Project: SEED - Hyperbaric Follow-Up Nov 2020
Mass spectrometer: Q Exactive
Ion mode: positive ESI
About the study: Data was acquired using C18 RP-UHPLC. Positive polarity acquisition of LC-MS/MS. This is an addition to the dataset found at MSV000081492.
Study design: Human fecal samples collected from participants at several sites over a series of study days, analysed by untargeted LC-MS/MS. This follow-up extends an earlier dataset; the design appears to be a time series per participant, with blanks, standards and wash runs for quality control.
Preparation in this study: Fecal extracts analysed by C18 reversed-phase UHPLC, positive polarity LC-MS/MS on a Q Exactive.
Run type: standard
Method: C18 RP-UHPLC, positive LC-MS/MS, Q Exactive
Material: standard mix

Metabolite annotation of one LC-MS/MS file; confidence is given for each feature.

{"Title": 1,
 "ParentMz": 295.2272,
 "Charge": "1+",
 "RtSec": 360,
 "data": [[95.0858, 43.3, "C7H11+"], [107.0859, 36.8, "C8H11+ (C10H20O3 lost)"], [109.1014, 87.1, "C8H13+ (C10H18O3 lost)"], [121.1012, 29.6, "C9H13+ (C9H18O3 lost)"], [123.0421, 56.6], [123.0810, 46.6], [149.1326, 100.0, "C11H17+ (C7H14O3 lost)"], [181.0841, 38.1], [207.0994, 43.7], [295.2258, 61.5, "precursor"]]}
ID: Composition C18H31O3+; not identified further. Estimated probability 1.00.

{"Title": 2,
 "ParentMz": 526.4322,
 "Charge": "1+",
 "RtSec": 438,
 "data": [[55.0188, 4.4, "C3H3O+"], [57.0343, 6.1, "C3H5O+"], [89.0603, 100.0], [97.0654, 14.0, "C6H9O+"], [99.0448, 14.4, "C5H7O2+"], [113.0604, 4.7, "C6H9O2+"], [131.0703, 7.0, "C6H11O3+"], [133.0861, 68.9], [177.1124, 12.2], [327.2010, 36.2]]}
ID: Likely formula C27H56O8 ([M+NH4]+, ion C27H60NO8+). Likely class: Organooxygen compounds. Estimated probability 0.96.
Candidates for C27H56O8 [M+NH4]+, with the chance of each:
- CCCCCCCCCCCCCOCCOCCOCCOCCOCCOCCOCCO: 19%
- CCCCCCCCCCCC(C)OCCOCCOCCOCCOCCOCCOCCO (in silico): 10%
- something else: 71%

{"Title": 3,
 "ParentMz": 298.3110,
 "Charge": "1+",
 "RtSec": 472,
 "data": [[57.0707, 10.1, "C4H9+"], [60.0452, 100.0, "C2H6NO+"], [71.0863, 11.4, "C5H11+"], [85.1018, 6.8, "C6H13+"]]}
ID: Likely formula C19H39NO ([M+H]+, ion C19H40NO+). Estimated probability 0.97.
Candidates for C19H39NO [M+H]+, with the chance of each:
- N-heptadecan-2-ylacetamide, CCCCCCCCCCCCCCCC(C)NC(C)=O: 10%
- N-heptadecylacetamide, CCCCCCCCCCCCCCCCCNC(C)=O: 5%
- something else: 85%

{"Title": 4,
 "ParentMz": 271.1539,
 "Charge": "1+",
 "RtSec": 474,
 "data": [[60.0452, 19.6], [95.0857, 14.3, "C7H11+ (C7H12O5 lost)"], [97.0653, 19.3, "C6H9O+ (C8H14O4 lost)"], [101.0602, 37.8, "C5H9O2+ (C9H14O3 lost)"], [107.0861, 13.6, "C8H11+ (C6H12O5 lost)"], [109.1018, 16.5, "C8H13+ (C6H10O5 lost)"], [113.0601, 100.0, "C6H9O2+ (C8H14O3 lost)"], [123.0421, 17.8], [123.0804, 22.7], [149.1329, 13.7, "C11H17+ (C3H6O5 lost)"]]}
ID: Ion formula probably C14H23O5+. Estimated probability 0.86.

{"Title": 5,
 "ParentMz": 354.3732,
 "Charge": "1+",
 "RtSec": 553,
 "data": [[60.0452, 46.8, "C2H6NO+"], [71.0863, 4.7, "C5H11+"], [200.1774, 3.2], [226.1445, 4.0], [284.2954, 12.5, "C18H38NO+ (C5H10 lost)"], [354.3733, 100.0, "precursor"]]}
ID: Composition C23H48NO+; not identified further. Estimated probability 0.97.

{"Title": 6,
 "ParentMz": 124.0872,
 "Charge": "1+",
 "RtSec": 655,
 "data": [[52.9926, 3.1], [81.0454, 10.7, "C4H5N2+ (C2H5N lost)"], [83.0611, 10.5, "C4H7N2+ (C2H3N lost)"], [89.9864, 3.9], [124.0874, 100.0, "precursor"]]}
ID: Composition C6H10N3+; not identified further. Estimated probability 0.92.

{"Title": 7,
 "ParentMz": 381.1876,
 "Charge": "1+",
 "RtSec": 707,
 "data": [[123.0417, 38.5, "C5H8NaO2+"], [123.0812, 12.3], [137.0574, 15.2, "C6H10NaO2+"], [163.0739, 12.1, "C8H12NaO2+"], [193.0835, 23.6, "C9H14NaO3+ (C9H16O4 lost)"], [209.0784, 29.1, "C9H14NaO4+ (C9H16O3 lost)"], [223.0948, 13.3, "C10H16NaO4+ (C8H14O3 lost)"], [267.1197, 19.7], [321.1694, 11.4], [381.1903, 100.0, "precursor"]]}
ID: Likely formula C18H30O7 ([M+Na]+, ion C18H30NaO7+). Estimated probability 0.91.
